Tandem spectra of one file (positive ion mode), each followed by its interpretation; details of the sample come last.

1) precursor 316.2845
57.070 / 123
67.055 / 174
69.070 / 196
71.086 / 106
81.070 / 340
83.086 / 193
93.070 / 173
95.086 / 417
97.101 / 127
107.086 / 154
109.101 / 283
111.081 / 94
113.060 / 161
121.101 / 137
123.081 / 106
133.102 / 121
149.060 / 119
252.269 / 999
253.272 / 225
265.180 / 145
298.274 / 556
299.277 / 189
Composition C18H38NO3+; not identified further. (p = 0.98). Retention 4.3 min.
Peak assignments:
- 298.274: C18H36NO2+ loss of H2O
- 252.269: C17H34N+ loss of CH2O2 + H2O
- 133.102: C10H13+
- 123.081: C8H11O+
- 121.101: C9H13+
- 113.060: C6H9O2+
- 111.081: C7H11O+
- 109.101: C8H13+
- 107.086: C8H11+
- 97.101: C7H13+
- 95.086: C7H11+
- 93.070: C7H9+
- 83.086: C6H11+
- 81.070: C6H9+
- 71.086: C5H11+
- 69.070: C5H9+
- 67.055: C5H7+
- 57.070: C4H9+

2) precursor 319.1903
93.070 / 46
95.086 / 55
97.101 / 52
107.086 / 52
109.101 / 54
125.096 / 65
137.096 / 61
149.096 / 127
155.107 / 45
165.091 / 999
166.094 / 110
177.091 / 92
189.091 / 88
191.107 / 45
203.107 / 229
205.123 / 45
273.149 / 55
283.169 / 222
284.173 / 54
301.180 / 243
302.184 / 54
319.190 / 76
Composition C19H27O4+; not identified further. (p = 1.00). Retention 4.3 min.
Peak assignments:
- 319.190: precursor
- 301.180: C19H25O3+ loss of H2O
- 283.169: C19H23O2+ loss of 2 H2O
- 273.149: C17H21O3+ loss of C2H6O
- 205.123: C13H17O2+
- 203.107: C13H15O2+
- 191.107: C12H15O2+
- 189.091: C12H13O2+
- 177.091: C11H13O2+
- 165.091: C10H13O2+
- 155.107: C9H15O2+
- 149.096: C10H13O+
- 137.096: C9H13O+
- 125.096: C8H13O+
- 109.101: C8H13+
- 107.086: C8H11+
- 97.101: C7H13+
- 95.086: C7H11+
- 93.070: C7H9+

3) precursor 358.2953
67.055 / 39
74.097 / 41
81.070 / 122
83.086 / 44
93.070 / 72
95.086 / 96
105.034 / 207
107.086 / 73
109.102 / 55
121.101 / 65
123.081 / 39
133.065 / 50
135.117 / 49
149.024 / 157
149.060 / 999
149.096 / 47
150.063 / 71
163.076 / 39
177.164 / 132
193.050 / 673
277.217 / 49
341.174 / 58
Composition C20H40NO4+; not identified further. Another ion of the same compound would help confirm this. (p = 0.91). Retention 4.3 min.
Peak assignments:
- 277.217: C18H29O2+ loss of C2H11NO2
- 177.164: C13H21+
- 149.096: C10H13O+
- 149.060: C9H9O2+
- 135.117: C10H15+
- 133.065: C9H9O+
- 121.101: C9H13+
- 109.102: C8H13+
- 107.086: C8H11+
- 105.034: C7H5O+
- 95.086: C7H11+
- 93.070: C7H9+
- 83.086: C6H11+
- 81.070: C6H9+
- 74.097: C4H12N+

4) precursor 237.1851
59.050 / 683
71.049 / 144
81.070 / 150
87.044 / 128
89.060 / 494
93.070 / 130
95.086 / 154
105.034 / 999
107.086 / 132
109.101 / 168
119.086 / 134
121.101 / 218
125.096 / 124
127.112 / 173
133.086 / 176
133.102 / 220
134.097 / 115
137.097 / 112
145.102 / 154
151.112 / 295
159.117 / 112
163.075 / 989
Ion C15H25O2+, likely [M+H]+ of C15H24O2; structure open. (p = 0.93). Retention 4.3 min.
Peak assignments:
- 159.117: C12H15+ loss of C3H10O2
- 151.112: C10H15O+ loss of C5H10O
- 137.097: C9H13O+
- 133.102: C10H13+
- 127.112: C8H15O+
- 125.096: C8H13O+
- 121.101: C9H13+
- 119.086: C9H11+
- 109.101: C8H13+
- 107.086: C8H11+
- 105.034: C7H5O+
- 95.086: C7H11+
- 93.070: C7H9+
- 87.044: C4H7O2+
- 81.070: C6H9+
- 71.049: C4H7O+
- 59.050: C3H7O+

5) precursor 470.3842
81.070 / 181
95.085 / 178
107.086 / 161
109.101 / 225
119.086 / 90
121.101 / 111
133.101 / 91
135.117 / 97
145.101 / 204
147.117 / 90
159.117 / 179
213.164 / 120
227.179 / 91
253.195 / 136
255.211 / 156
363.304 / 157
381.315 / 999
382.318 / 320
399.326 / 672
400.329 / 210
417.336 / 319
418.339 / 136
Ion C27H52NO5+, likely [M+NH4]+ of C27H48O5; structure open. Class: Steroids and steroid derivatives. (p = 0.99). Retention 4.4 min.
Peak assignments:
- 417.336: C27H45O3+ loss of 2 H2O + NH3
- 399.326: C27H43O2+ loss of H9NO3
- 381.315: C27H41O+ loss of H11NO4
- 255.211: C19H27+
- 253.195: C19H25+
- 227.179: C17H23+
- 213.164: C16H21+
- 159.117: C12H15+
- 147.117: C11H15+
- 145.101: C11H13+
- 135.117: C10H15+
- 133.101: C10H13+
- 121.101: C9H13+
- 119.086: C9H11+
- 109.101: C8H13+
- 107.086: C8H11+
- 95.085: C7H11+
- 81.070: C6H9+
Possible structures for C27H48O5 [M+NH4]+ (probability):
- 5beta-Bufol, CC(CCCC(C)(O)CO)C1CCC2C3C(O)CC4CC(O)CCC4(C)C3CC(O)C12C: 14%
- 5b-Cholestane-3a,7a,12a,24,25-pentol, CC(CCC(O)C(C)(C)O)C1CCC2C3C(O)CC4CC(O)CCC4(C)C3CC(O)C12C: 8%
- 5b-Cholestane-3a,7a,12a,23R,25-pentol, CC(CC(O)CC(C)(C)O)C1CCC2C3C(O)CC4CC(O)CCC4(C)C3CC(O)C12C: 5%
- 5beta-cholestane-3alpha,7alpha,12alpha,24,26-pentol, CC(CO)C(O)CCC(C)C1CCC2C3C(O)CC4CC(O)CCC4(C)C3CC(O)C12C: 4%
- not listed: 69%

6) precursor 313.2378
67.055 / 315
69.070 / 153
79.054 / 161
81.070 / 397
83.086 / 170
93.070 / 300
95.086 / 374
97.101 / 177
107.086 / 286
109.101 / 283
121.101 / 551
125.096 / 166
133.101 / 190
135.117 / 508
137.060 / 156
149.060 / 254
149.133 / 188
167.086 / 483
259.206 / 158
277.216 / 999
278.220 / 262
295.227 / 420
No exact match. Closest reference: FA 18:2;O3 ([M+H-H2O]+ 311.2217), shifted by +2.0157 (+H2). (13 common, 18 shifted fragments) Ion formula C18H33O4+. Treat the relationship as a lead only. Retention 4.4 min.
Peak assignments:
- 295.227: C18H31O3+ loss of H2O
- 277.216: C18H29O2+ loss of 2 H2O
- 259.206: C18H27O+ loss of 3 H2O
- 149.133: C11H17+
- 135.117: C10H15+
- 133.101: C10H13+
- 125.096: C8H13O+
- 121.101: C9H13+
- 109.101: C8H13+
- 107.086: C8H11+
- 97.101: C7H13+
- 95.086: C7H11+
- 93.070: C7H9+
- 83.086: C6H11+
- 81.070: C6H9+
- 79.054: C6H7+
- 69.070: C5H9+
- 67.055: C5H7+

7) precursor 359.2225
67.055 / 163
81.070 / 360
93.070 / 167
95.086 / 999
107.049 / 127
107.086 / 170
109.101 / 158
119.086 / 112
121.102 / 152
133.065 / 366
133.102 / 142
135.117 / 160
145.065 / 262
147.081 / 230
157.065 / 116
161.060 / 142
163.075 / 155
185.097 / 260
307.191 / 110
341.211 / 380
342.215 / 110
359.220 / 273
Ion formula probably C22H31O4+. (p = 0.83). Retention 4.4 min.
Peak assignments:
- 359.220: precursor
- 341.211: C22H29O3+ loss of H2O
- 307.191: C18H27O4+ loss of C4H4
- 185.097: C13H13O+
- 163.075: C10H11O2+
- 161.060: C10H9O2+
- 157.065: C11H9O+
- 147.081: C10H11O+
- 145.065: C10H9O+
- 135.117: C10H15+
- 133.102: C10H13+
- 133.065: C9H9O+
- 121.102: C9H13+
- 119.086: C9H11+
- 109.101: C8H13+
- 107.086: C8H11+
- 107.049: C7H7O+
- 95.086: C7H11+
- 93.070: C7H9+
- 81.070: C6H9+
- 67.055: C5H7+

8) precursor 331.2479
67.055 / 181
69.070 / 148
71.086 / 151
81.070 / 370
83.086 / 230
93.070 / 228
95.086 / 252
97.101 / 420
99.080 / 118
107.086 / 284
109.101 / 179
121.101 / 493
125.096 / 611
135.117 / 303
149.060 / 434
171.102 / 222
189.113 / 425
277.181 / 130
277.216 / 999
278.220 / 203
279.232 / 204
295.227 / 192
Ion C18H35O5+, likely [M+H]+ of C18H34O5; structure open. (p = 0.96). Retention 4.4 min.
Peak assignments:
- 295.227: C18H31O3+ loss of 2 H2O
- 277.216: C18H29O2+ loss of 3 H2O
- 189.113: C9H17O4+
- 171.102: C9H15O3+
- 149.060: C9H9O2+
- 135.117: C10H15+
- 125.096: C8H13O+
- 121.101: C9H13+
- 109.101: C8H13+
- 107.086: C8H11+
- 99.080: C6H11O+
- 97.101: C7H13+
- 95.086: C7H11+
- 93.070: C7H9+
- 83.086: C6H11+
- 81.070: C6H9+
- 71.086: C5H11+
- 69.070: C5H9+
- 67.055: C5H7+

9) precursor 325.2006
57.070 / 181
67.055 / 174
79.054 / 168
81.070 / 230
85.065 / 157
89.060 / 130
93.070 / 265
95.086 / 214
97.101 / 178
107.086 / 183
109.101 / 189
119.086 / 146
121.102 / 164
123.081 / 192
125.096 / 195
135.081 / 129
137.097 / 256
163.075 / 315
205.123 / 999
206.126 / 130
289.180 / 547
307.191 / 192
Composition C18H29O5+; not identified further. (p = 0.94). Retention 4.4 min.
Peak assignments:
- 307.191: C18H27O4+ loss of H2O
- 289.180: C18H25O3+ loss of 2 H2O
- 205.123: C13H17O2+
- 163.075: C10H11O2+
- 137.097: C9H13O+
- 135.081: C9H11O+
- 125.096: C8H13O+
- 123.081: C8H11O+
- 121.102: C9H13+
- 119.086: C9H11+
- 109.101: C8H13+
- 107.086: C8H11+
- 97.101: C7H13+
- 95.086: C7H11+
- 93.070: C7H9+
- 85.065: C5H9O+
- 81.070: C6H9+
- 79.054: C6H7+
- 67.055: C5H7+
- 57.070: C4H9+

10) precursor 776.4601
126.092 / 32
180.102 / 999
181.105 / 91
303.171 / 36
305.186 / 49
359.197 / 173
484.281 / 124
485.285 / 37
Unassigned. Retention 4.4 min.

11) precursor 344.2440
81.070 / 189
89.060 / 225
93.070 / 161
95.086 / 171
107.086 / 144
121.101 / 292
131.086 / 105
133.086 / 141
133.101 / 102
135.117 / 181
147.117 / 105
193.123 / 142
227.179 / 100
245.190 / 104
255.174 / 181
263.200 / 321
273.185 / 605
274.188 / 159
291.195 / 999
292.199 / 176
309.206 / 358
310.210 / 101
Ion C18H34NO5+, likely [M+NH4]+ of C18H30O5; structure open. (p = 0.98). Retention 4.4 min.
Peak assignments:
- 309.206: C18H29O4+ loss of H2O + NH3
- 291.195: C18H27O3+ loss of 2 H2O + NH3
- 273.185: C18H25O2+ loss of H9NO3
- 263.200: C17H27O2+ loss of CH7NO3
- 255.174: C18H23O+ loss of H11NO4
- 245.190: C17H25O+ loss of CH9NO4
- 227.179: C17H23+
- 147.117: C11H15+
- 135.117: C10H15+
- 133.101: C10H13+
- 131.086: C10H11+
- 121.101: C9H13+
- 107.086: C8H11+
- 95.086: C7H11+
- 93.070: C7H9+
- 81.070: C6H9+

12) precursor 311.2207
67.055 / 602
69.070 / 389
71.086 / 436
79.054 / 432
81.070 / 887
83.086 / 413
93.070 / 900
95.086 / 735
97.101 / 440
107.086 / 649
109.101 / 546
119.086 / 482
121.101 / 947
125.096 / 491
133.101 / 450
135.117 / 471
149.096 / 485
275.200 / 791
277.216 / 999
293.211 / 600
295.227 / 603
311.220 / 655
Unassigned. Retention 4.4 min.

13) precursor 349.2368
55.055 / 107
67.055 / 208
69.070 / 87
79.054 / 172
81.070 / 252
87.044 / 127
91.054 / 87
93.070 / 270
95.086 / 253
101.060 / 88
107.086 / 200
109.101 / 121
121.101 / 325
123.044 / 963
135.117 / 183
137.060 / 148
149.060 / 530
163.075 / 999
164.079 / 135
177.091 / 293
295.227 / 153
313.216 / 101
Composition C21H33O4+; not identified further. (p = 0.99). Retention 4.5 min.
Peak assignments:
- 313.216: C21H29O2+ loss of 2 H2O
- 295.227: C18H31O3+ loss of C3H2O
- 177.091: C11H13O2+
- 163.075: C10H11O2+
- 149.060: C9H9O2+
- 137.060: C8H9O2+
- 135.117: C10H15+
- 123.044: C7H7O2+
- 121.101: C9H13+
- 109.101: C8H13+
- 107.086: C8H11+
- 101.060: C5H9O2+
- 95.086: C7H11+
- 93.070: C7H9+
- 91.054: C7H7+
- 87.044: C4H7O2+
- 81.070: C6H9+
- 79.054: C6H7+
- 69.070: C5H9+
- 67.055: C5H7+
- 55.055: C4H7+

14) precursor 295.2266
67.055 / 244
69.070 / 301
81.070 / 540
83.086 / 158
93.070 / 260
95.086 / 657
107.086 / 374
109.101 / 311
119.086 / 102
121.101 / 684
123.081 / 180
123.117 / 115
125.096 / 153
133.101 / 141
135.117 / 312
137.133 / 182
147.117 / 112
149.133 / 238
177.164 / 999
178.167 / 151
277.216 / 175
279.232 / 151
Composition C18H31O3+; not identified further. (p = 1.00). Retention 4.5 min.
Peak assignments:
- 277.216: C18H29O2+ loss of H2O
- 177.164: C13H21+
- 149.133: C11H17+
- 147.117: C11H15+
- 137.133: C10H17+
- 135.117: C10H15+
- 133.101: C10H13+
- 125.096: C8H13O+
- 123.117: C9H15+
- 123.081: C8H11O+
- 121.101: C9H13+
- 119.086: C9H11+
- 109.101: C8H13+
- 107.086: C8H11+
- 95.086: C7H11+
- 93.070: C7H9+
- 83.086: C6H11+
- 81.070: C6H9+
- 69.070: C5H9+
- 67.055: C5H7+

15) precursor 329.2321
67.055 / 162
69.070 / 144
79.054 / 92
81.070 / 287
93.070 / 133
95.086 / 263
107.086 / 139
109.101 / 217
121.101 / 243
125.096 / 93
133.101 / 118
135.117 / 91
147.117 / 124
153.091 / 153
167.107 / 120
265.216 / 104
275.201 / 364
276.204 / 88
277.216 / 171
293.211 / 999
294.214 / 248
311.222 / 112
Composition C18H33O5+; not identified further. Class: Fatty Acyls. (p = 1.00). Retention 4.5 min.
Peak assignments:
- 311.222: C18H31O4+ loss of H2O
- 293.211: C18H29O3+ loss of 2 H2O
- 275.201: C18H27O2+ loss of 3 H2O
- 265.216: C17H29O2+ loss of CH2O2 + H2O
- 167.107: C10H15O2+
- 153.091: C9H13O2+
- 147.117: C11H15+
- 135.117: C10H15+
- 133.101: C10H13+
- 125.096: C8H13O+
- 121.101: C9H13+
- 109.101: C8H13+
- 107.086: C8H11+
- 95.086: C7H11+
- 93.070: C7H9+
- 81.070: C6H9+
- 79.054: C6H7+
- 69.070: C5H9+
- 67.055: C5H7+

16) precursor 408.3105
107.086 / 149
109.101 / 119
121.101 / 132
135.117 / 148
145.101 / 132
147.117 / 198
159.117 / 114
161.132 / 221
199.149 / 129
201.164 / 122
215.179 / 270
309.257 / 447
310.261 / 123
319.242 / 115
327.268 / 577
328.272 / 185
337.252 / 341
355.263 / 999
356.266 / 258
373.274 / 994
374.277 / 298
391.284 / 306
Level 3: C24H38O4 | [M+NH4]+ | 12-Ketolithocholic acid or isomer | C1CC2C3CCC4CC(O)CCC4(C)C3CC(=O)C2(C)C1C(C)CCC(=O)O. Compound class: Lipids and lipid-like molecules / Steroids and steroid derivatives. Retention 4.5 min.
Peak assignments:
- 391.284: C24H39O4+ loss of NH3
- 373.274: C24H37O3+ loss of H2O + NH3
- 355.263: C24H35O2+ loss of 2 H2O + NH3
- 337.252: C24H33O+ loss of H9NO3
- 309.257: C23H33+ loss of CH9NO4
- 215.179: C16H23+
- 201.164: C15H21+
- 199.149: C15H19+
- 161.132: C12H17+
- 159.117: C12H15+
- 147.117: C11H15+
- 145.101: C11H13+
- 135.117: C10H15+
- 121.101: C9H13+
- 109.101: C8H13+
- 107.086: C8H11+

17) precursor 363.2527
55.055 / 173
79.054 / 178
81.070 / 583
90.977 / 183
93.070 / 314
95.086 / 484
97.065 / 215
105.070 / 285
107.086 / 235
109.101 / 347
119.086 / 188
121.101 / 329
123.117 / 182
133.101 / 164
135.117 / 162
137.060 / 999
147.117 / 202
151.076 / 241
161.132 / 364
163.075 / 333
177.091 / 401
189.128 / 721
Ion C22H35O4+, likely [M+H]+ of C22H34O4; structure open. (p = 0.72). Retention 4.6 min.
Peak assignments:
- 189.128: C13H17O+
- 177.091: C11H13O2+
- 163.075: C10H11O2+
- 161.132: C12H17+
- 151.076: C9H11O2+
- 147.117: C11H15+
- 137.060: C8H9O2+
- 135.117: C10H15+
- 133.101: C10H13+
- 123.117: C9H15+
- 121.101: C9H13+
- 119.086: C9H11+
- 109.101: C8H13+
- 107.086: C8H11+
- 105.070: C8H9+
- 97.065: C6H9O+
- 95.086: C7H11+
- 93.070: C7H9+
- 81.070: C6H9+
- 79.054: C6H7+
- 55.055: C4H7+

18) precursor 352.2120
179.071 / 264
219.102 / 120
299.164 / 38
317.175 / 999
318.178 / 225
Ion C19H30NO5+, likely [M+NH4]+ of C19H26O5; structure open. (p = 0.99). Retention 4.6 min.
Peak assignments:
- 317.175: C19H25O4+ loss of H2O + NH3
- 219.102: C13H15O3+
- 179.071: C10H11O3+

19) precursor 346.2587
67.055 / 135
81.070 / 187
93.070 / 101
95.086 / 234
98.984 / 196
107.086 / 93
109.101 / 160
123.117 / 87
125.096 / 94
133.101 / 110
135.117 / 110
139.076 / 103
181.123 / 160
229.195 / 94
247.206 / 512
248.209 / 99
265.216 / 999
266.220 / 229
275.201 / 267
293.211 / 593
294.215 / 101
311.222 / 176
Ion C18H36NO5+, likely [M+NH4]+ of C18H32O5; structure open. (p = 0.95). Retention 4.6 min.
Peak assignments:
- 311.222: C18H31O4+ loss of H2O + NH3
- 293.211: C18H29O3+ loss of 2 H2O + NH3
- 275.201: C18H27O2+ loss of H9NO3
- 265.216: C17H29O2+ loss of CH7NO3
- 247.206: C17H27O+ loss of CH9NO4
- 229.195: C17H25+
- 181.123: C11H17O2+
- 139.076: C8H11O2+
- 135.117: C10H15+
- 133.101: C10H13+
- 125.096: C8H13O+
- 123.117: C9H15+
- 109.101: C8H13+
- 107.086: C8H11+
- 95.086: C7H11+
- 93.070: C7H9+
- 81.070: C6H9+
- 67.055: C5H7+

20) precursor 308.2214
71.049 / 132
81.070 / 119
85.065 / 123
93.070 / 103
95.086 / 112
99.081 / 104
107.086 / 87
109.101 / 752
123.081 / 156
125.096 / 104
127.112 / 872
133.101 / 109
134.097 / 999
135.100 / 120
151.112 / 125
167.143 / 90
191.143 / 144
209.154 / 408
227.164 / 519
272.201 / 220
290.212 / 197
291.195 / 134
Composition C18H30NO3+; not identified further. (p = 0.99). Retention 4.6 min.
Peak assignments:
- 291.195: C18H27O3+ loss of NH3
- 290.212: C18H28NO2+ loss of H2O
- 272.201: C18H26NO+ loss of 2 H2O
- 227.164: C13H23O3+ loss of C5H7N
- 209.154: C13H21O2+ loss of C5H9NO
- 191.143: C13H19O+
- 167.143: C11H19O+
- 151.112: C10H15O+
- 134.097: C9H12N+
- 133.101: C10H13+
- 127.112: C8H15O+
- 125.096: C8H13O+
- 123.081: C8H11O+
- 109.101: C8H13+
- 107.086: C8H11+
- 99.081: C6H11O+
- 95.086: C7H11+
- 93.070: C7H9+
- 85.065: C5H9O+
- 81.070: C6H9+
- 71.049: C4H7O+

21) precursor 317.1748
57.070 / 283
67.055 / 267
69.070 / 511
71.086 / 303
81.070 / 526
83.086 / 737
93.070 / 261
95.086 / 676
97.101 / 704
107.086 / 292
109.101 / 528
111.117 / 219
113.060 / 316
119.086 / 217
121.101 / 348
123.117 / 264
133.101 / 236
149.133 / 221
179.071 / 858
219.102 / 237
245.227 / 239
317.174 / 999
Composition C19H25O4+; not identified further. (p = 0.99). Retention 4.7 min.
Peak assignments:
- 317.174: precursor
- 219.102: C13H15O3+ loss of C6H10O
- 179.071: C10H11O3+
- 149.133: C11H17+
- 133.101: C10H13+
- 123.117: C9H15+
- 121.101: C9H13+
- 119.086: C9H11+
- 113.060: C6H9O2+
- 111.117: C8H15+
- 109.101: C8H13+
- 107.086: C8H11+
- 97.101: C7H13+
- 95.086: C7H11+
- 93.070: C7H9+
- 83.086: C6H11+
- 81.070: C6H9+
- 71.086: C5H11+
- 69.070: C5H9+
- 67.055: C5H7+
- 57.070: C4H9+

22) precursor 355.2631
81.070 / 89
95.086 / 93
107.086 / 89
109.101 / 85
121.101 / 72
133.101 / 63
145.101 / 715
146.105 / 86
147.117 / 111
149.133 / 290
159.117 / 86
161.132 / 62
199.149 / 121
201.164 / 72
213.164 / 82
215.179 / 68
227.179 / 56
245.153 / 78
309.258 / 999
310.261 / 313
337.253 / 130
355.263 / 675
Composition C24H35O2+; not identified further. Class: Steroids and steroid derivatives. May be an in-source fragment. (p = 1.00). Retention 4.7 min.
Peak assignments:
- 355.263: precursor
- 337.253: C24H33O+ loss of H2O
- 309.258: C23H33+ loss of CH2O2
- 245.153: C16H21O2+
- 227.179: C17H23+
- 215.179: C16H23+
- 213.164: C16H21+
- 201.164: C15H21+
- 199.149: C15H19+
- 161.132: C12H17+
- 159.117: C12H15+
- 149.133: C11H17+
- 147.117: C11H15+
- 145.101: C11H13+
- 133.101: C10H13+
- 121.101: C9H13+
- 109.101: C8H13+
- 107.086: C8H11+
- 95.086: C7H11+
- 81.070: C6H9+

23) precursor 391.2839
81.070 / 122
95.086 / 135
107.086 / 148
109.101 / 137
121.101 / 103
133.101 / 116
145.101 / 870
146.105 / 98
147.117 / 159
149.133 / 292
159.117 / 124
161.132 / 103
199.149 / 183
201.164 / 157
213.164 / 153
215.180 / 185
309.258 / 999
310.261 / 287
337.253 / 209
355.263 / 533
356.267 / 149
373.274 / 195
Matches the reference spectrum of 12-Ketolithocholic acid. Formula C24H38O4, ion [M+H]+, structure CC(CCC(=O)O)C1CCC2C3CCC4CC(O)CCC4(C)C3CC(=O)C12C. Isomers are not excluded. Compound class: Lipids and lipid-like molecules > Steroids and steroid derivatives. Retention 4.7 min.
Peak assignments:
- 373.274: C24H37O3+ loss of H2O
- 355.263: C24H35O2+ loss of 2 H2O
- 337.253: C24H33O+ loss of 3 H2O
- 309.258: C23H33+ loss of CH6O4
- 215.180: C16H23+
- 213.164: C16H21+
- 201.164: C15H21+
- 199.149: C15H19+
- 161.132: C12H17+
- 159.117: C12H15+
- 149.133: C11H17+
- 147.117: C11H15+
- 145.101: C11H13+
- 133.101: C10H13+
- 121.101: C9H13+
- 109.101: C8H13+
- 107.086: C8H11+
- 95.086: C7H11+
- 81.070: C6H9+

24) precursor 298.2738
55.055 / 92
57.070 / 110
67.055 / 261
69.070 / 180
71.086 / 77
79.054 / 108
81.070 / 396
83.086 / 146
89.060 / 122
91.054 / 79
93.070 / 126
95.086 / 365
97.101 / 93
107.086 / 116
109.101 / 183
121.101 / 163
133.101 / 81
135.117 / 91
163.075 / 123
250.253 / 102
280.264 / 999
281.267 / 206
Level 3: related to SPB 17:1;O2, with +C (+12.0000 Da). 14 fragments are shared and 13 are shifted. Formula C18H35NO2, [M+H]+. The formula is firmer than the structure. Retention 4.7 min.
Peak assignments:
- 280.264: C18H34NO+ loss of H2O
- 250.253: C17H32N+ loss of CH4O2
- 135.117: C10H15+
- 133.101: C10H13+
- 121.101: C9H13+
- 109.101: C8H13+
- 107.086: C8H11+
- 97.101: C7H13+
- 95.086: C7H11+
- 93.070: C7H9+
- 91.054: C7H7+
- 83.086: C6H11+
- 81.070: C6H9+
- 79.054: C6H7+
- 71.086: C5H11+
- 69.070: C5H9+
- 67.055: C5H7+
- 57.070: C4H9+
- 55.055: C4H7+

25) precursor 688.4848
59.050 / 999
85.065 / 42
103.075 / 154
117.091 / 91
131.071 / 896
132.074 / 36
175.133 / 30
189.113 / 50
Ion C33H70NO13+, likely [M+NH4]+ of C33H66O13; structure open. Class: Organooxygen compounds. (p = 0.95). Retention 4.7 min.
Peak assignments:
- 189.113: C9H17O4+
- 131.071: C6H11O3+
- 117.091: C6H13O2+
- 103.075: C5H11O2+
- 85.065: C5H9O+
- 59.050: C3H7O+
Possible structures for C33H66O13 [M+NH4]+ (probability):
- CC(O)COC(C)COC(C)COC(C)COC(C)COC(C)COC(C)COC(C)COC(C)COC(C)COC(C)C(=O)O (in silico): 10%
- CC(O)COC(C)COC(C)COC(C)COC(C)COC(C)COC(C)COC(C)COC(C)COC(C)COCCC(=O)O: 8%
- not listed: 82%

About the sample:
Organism or sample type: Homo sapiens
Acquired on: Q Exactive
Study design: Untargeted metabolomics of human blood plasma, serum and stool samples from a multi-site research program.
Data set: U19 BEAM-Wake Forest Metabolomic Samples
Tags: Serum, Plasma, Fecal
